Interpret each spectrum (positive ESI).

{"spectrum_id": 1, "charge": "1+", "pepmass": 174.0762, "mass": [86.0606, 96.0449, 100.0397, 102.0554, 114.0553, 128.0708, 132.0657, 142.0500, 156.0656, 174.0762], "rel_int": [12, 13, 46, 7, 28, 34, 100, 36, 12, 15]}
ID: Likely formula C7H11NO4 ([M+H]+, ion C7H12NO4+). Retention time: 81 s.
Peak formulas, by exact mass: m/z 86.0606 C4H8NO+ (C3H4O3 lost) | m/z 96.0449 C5H6NO+ (C2H6O3 lost) | m/z 100.0397 C4H6NO2+ (C3H6O2 lost) | m/z 102.0554 C4H8NO2+ (C3H4O2 lost) | m/z 114.0553 C5H8NO2+ (C2H4O2 lost) | m/z 128.0708 C6H10NO2+ (CH2O2 lost) | m/z 132.0657 C5H10NO3+ (C2H2O lost) | m/z 142.0500 C6H8NO3+ (CH4O lost) | m/z 156.0656 C7H10NO3+ (H2O lost) | m/z 174.0762 C7H12NO4+ precursor

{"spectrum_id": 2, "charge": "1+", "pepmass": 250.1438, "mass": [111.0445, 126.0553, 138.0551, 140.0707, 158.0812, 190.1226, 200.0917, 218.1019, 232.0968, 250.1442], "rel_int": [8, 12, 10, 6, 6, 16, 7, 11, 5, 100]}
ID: The ion is C14H20NO3+. Retention time: 72 s.
Peak formulas, by exact mass: m/z 111.0445 C6H7O2+ | m/z 126.0553 C6H8NO2+ | m/z 138.0551 C7H8NO2+ | m/z 140.0707 C7H10NO2+ | m/z 158.0812 C7H12NO3+ (C7H8 lost) | m/z 190.1226 C12H16NO+ (C2H4O2 lost) | m/z 250.1442 C14H20NO3+ precursor

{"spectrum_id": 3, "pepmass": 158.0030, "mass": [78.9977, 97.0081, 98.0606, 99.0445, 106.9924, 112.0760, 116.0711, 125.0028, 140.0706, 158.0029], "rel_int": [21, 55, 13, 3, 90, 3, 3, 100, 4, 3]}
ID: No annotation. Retention time: 78 s.

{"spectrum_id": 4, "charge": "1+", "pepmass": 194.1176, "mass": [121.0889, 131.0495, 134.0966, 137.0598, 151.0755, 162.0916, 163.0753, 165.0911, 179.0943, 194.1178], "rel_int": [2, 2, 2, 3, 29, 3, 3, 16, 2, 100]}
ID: The ion is C11H16NO2+. Likely class: Tetrahydroisoquinolines. Retention time: 80 s.
Peak formulas, by exact mass: m/z 131.0495 C9H7O+ (C2H9NO lost) | m/z 134.0966 C9H12N+ (C2H4O2 lost) | m/z 137.0598 C8H9O2+ (C3H7N lost) | m/z 151.0755 C9H11O2+ (C2H5N lost) | m/z 162.0916 C10H12NO+ (CH4O lost) | m/z 163.0753 C10H11O2+ (CH5N lost) | m/z 165.0911 C10H13O2+ (CH3N lost) | m/z 194.1178 C11H16NO2+ precursor

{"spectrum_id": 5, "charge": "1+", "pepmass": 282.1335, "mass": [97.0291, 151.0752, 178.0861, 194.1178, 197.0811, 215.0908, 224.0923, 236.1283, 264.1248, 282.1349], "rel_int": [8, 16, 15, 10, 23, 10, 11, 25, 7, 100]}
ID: Likely formula C14H19NO5 ([M+H]+, ion C14H20NO5+). Retention time: 80 s.
Candidates for C14H19NO5 [M+H]+, with the chance of each: CC(=O)CC(C)NC(Cc1ccc(O)c(O)c1)C(=O)O 0.18 | none of these 0.82
Peak formulas, by exact mass: m/z 97.0291 C5H5O2+ | m/z 151.0752 C9H11O2+ | m/z 178.0861 C10H12NO2+ | m/z 194.1178 C11H16NO2+ (C3H4O3 lost) | m/z 197.0811 C10H13O4+ (C4H7NO lost) | m/z 224.0923 C11H14NO4+ (C3H6O lost) | m/z 236.1283 C13H18NO3+ (CH2O2 lost) | m/z 282.1349 C14H20NO5+ precursor

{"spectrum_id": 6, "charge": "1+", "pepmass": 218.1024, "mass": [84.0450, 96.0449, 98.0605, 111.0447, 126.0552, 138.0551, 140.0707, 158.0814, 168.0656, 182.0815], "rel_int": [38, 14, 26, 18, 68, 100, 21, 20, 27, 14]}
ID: The ion is C9H16NO5+. Retention time: 72 s.
Peak formulas, by exact mass: m/z 84.0450 C4H6NO+ | m/z 96.0449 C5H6NO+ | m/z 98.0605 C5H8NO+ | m/z 111.0447 C6H7O2+ | m/z 126.0552 C6H8NO2+ (C3H8O3 lost) | m/z 138.0551 C7H8NO2+ (C2H8O3 lost) | m/z 140.0707 C7H10NO2+ (C2H6O3 lost) | m/z 158.0814 C7H12NO3+ (C2H4O2 lost) | m/z 168.0656 C8H10NO3+ (CH6O2 lost) | m/z 182.0815 C9H12NO3+ (2 H2O lost)

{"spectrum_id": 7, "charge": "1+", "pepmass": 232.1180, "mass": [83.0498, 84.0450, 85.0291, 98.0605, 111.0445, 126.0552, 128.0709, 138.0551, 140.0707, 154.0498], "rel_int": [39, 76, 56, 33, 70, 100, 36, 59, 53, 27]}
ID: The ion is C10H18NO5+. Retention time: 77 s.
Peak formulas, by exact mass: m/z 83.0498 C5H7O+ | m/z 84.0450 C4H6NO+ | m/z 85.0291 C4H5O2+ | m/z 98.0605 C5H8NO+ | m/z 111.0445 C6H7O2+ | m/z 126.0552 C6H8NO2+ | m/z 128.0709 C6H10NO2+ | m/z 138.0551 C7H8NO2+ (C3H10O3 lost) | m/z 140.0707 C7H10NO2+ (C3H8O3 lost) | m/z 154.0498 C7H8NO3+ (C3H10O2 lost)

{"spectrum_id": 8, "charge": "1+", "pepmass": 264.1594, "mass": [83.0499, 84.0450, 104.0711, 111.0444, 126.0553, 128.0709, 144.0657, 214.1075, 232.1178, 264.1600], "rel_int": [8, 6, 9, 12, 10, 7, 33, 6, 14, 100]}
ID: The ion is C15H22NO3+. Retention time: 75 s.
Peak formulas, by exact mass: m/z 83.0499 C5H7O+ | m/z 84.0450 C4H6NO+ | m/z 104.0711 C4H10NO2+ | m/z 111.0444 C6H7O2+ | m/z 126.0553 C6H8NO2+ | m/z 128.0709 C6H10NO2+ | m/z 144.0657 C6H10NO3+ | m/z 264.1600 C15H22NO3+ precursor

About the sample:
Source given for the study: environmental samples
Acquired on: Q Exactive
Preparation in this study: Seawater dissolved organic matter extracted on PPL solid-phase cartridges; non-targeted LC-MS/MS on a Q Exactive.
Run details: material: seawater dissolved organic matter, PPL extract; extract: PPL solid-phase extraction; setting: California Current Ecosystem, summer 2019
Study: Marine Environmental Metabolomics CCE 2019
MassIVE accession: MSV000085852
